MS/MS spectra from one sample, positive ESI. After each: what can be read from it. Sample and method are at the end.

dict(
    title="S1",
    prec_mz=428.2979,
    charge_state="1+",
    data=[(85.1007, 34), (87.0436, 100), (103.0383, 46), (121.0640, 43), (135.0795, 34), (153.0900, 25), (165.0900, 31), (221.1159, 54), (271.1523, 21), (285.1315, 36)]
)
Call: Fragment formulas: 221.1159 C13H17O3+, 121.0640 C8H9O+, 103.0383 C4H7O3+, 87.0436 C4H7O2+. Composition C23H42NO6+; not identified further. Observed at 10.9 min.

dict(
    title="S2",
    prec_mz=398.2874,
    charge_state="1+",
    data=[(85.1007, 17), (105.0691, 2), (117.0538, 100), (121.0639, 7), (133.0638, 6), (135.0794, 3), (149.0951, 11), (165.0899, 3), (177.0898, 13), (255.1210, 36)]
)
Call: Main product ions: 255.1210 C13H19O5+, 177.0898 C11H13O2+, 117.0538 C5H9O3+, 85.1007 C6H13+. Composition C22H40NO5+; not identified further. Class: Phenol ethers. Observed at 10.9 min.

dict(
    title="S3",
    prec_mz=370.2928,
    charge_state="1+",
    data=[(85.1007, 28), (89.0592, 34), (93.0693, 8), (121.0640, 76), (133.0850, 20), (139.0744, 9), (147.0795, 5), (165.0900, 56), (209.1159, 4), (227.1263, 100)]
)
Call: Fragment formulas: 227.1263 C12H19O4+, 165.0900 C10H13O2+, 121.0640 C8H9O+, 85.1007 C6H13+. C21H40NO4+; most likely C21H36O4 as [M+NH4]+. No structure assigned. Observed at 10.9 min.
Candidates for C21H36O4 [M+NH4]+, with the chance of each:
- CCCCCCC(C)(C)c1ccc(OCCOCCOCCO)cc1 29%
- not listed 71%

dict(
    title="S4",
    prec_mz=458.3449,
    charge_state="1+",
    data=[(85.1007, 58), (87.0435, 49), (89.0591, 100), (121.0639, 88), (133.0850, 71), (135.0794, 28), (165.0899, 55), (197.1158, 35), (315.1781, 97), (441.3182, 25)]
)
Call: Assigned ions: 315.1781 C16H27O6+, 121.0639 C8H9O+, 85.1007 C6H13+. Composition C25H48NO6+; not identified further. Observed at 11.0 min.

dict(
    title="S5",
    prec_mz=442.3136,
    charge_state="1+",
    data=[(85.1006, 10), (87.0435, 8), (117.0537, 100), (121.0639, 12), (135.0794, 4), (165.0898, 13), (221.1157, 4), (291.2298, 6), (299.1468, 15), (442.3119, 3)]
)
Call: Peaks explained: 299.1468 C15H23O6+, 165.0898 C10H13O2+, 121.0639 C8H9O+, 117.0537 C5H9O3+. C24H44NO6+; most likely C24H40O6 as [M+NH4]+. No structure assigned. Observed at 11.0 min.
Candidates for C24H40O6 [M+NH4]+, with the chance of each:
- CCCCCCCCCc1ccc(OCCOCCOCCOCC(=O)OC)cc1 43%
- CCCCCCC(C)(C)c1ccc(OCCOCCOCCOCC(=O)OC)cc1 (in silico) 4%
- not listed 53%

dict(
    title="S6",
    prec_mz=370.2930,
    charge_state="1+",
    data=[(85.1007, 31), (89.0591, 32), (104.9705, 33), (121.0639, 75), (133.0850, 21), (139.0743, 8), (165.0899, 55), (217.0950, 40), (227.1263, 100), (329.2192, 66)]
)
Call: Fragments: 227.1263 C12H19O4+, 165.0899 C10H13O2+, 139.0743 C8H11O2+, 121.0639 C8H9O+, 85.1007 C6H13+. C21H40NO4+; most likely C21H36O4 as [M+NH4]+. No structure assigned. Observed at 11.1 min.
Candidates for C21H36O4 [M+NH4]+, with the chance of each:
- CCCCCCC(C)(C)c1ccc(OCCOCCOCCO)cc1 29%
- not listed 71%

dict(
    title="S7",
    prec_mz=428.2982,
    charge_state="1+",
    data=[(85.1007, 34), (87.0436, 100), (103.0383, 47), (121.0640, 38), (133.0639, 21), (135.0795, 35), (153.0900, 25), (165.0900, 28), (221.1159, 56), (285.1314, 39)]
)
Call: Fragment formulas: 221.1159 C13H17O3+, 103.0383 C4H7O3+, 87.0436 C4H7O2+. Composition C23H42NO6+; not identified further. Observed at 11.1 min.

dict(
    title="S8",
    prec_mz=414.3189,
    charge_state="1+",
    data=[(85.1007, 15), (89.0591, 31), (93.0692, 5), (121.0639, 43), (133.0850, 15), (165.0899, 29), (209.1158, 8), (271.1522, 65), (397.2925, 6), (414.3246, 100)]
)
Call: Main product ions: 271.1522 C14H23O5+, 121.0639 C8H9O+. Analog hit: MG 18:3 | [M+NH4]+ | delta +44.0262 | +C2H4O. That gives C23H40O5 ([M+NH4]+). The link is tentative. Observed at 11.1 min.

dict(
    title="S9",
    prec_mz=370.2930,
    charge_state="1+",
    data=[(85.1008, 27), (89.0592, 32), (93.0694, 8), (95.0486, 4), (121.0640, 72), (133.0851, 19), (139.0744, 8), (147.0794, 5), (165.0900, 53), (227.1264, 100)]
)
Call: Fragments: 227.1264 C12H19O4+, 121.0640 C8H9O+. C21H40NO4+; most likely C21H36O4 as [M+NH4]+. No structure assigned. Observed at 11.2 min.
Candidates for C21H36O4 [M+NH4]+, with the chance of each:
- CCCCCCC(C)(C)c1ccc(OCCOCCOCCO)cc1 29%
- not listed 71%

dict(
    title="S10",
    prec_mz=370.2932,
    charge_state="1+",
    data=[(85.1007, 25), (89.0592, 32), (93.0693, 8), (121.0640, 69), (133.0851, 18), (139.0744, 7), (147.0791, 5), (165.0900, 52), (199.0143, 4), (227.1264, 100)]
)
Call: Fragment formulas: 227.1264 C12H19O4+, 165.0900 C10H13O2+, 139.0744 C8H11O2+, 121.0640 C8H9O+, 93.0693 C7H9+, 85.1007 C6H13+. C21H40NO4+; most likely C21H36O4 as [M+NH4]+. No structure assigned. Observed at 11.3 min.
Candidates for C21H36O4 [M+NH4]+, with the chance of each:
- CCCCCCC(C)(C)c1ccc(OCCOCCOCCO)cc1 29%
- not listed 71%

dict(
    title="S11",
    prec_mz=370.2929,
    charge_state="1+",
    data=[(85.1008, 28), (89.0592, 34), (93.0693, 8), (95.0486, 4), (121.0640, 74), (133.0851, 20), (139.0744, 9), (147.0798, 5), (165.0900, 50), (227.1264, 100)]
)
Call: C21H40NO4+; most likely C21H36O4 as [M+NH4]+. No structure assigned. Class: Phenol ethers. Observed at 11.4 min.
Candidates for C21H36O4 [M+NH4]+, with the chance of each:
- CCCCCCC(C)(C)c1ccc(OCCOCCOCCO)cc1 29%
- not listed 71%

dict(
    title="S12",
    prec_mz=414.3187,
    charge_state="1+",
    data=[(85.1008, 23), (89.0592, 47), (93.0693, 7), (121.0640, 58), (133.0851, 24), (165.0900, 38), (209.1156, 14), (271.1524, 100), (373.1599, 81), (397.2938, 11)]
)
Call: Fragments: 271.1524 C14H23O5+, 165.0900 C10H13O2+, 121.0640 C8H9O+. C23H44NO5+; most likely C23H40O5 as [M+NH4]+. No structure assigned. Observed at 11.5 min.
Candidates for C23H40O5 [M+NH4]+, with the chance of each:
- CCCCCCC(C)(C)c1ccc(OCCOCCOCCOCCO)cc1 29%
- nonoxynol 4, CCCCCCCCCc1ccc(OCCOCCOCCOCCO)cc1 4%
- not listed 67%

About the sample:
Source given for the study: environmental samples
Acquired on: Q Exactive
Preparation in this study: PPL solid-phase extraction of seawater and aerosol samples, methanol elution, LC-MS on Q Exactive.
Sample metadata: extract: PPL solid-phase extraction, methanol elution; time: bloom 3
Dataset: IIN - MART2018 Sea Spray Aerosol
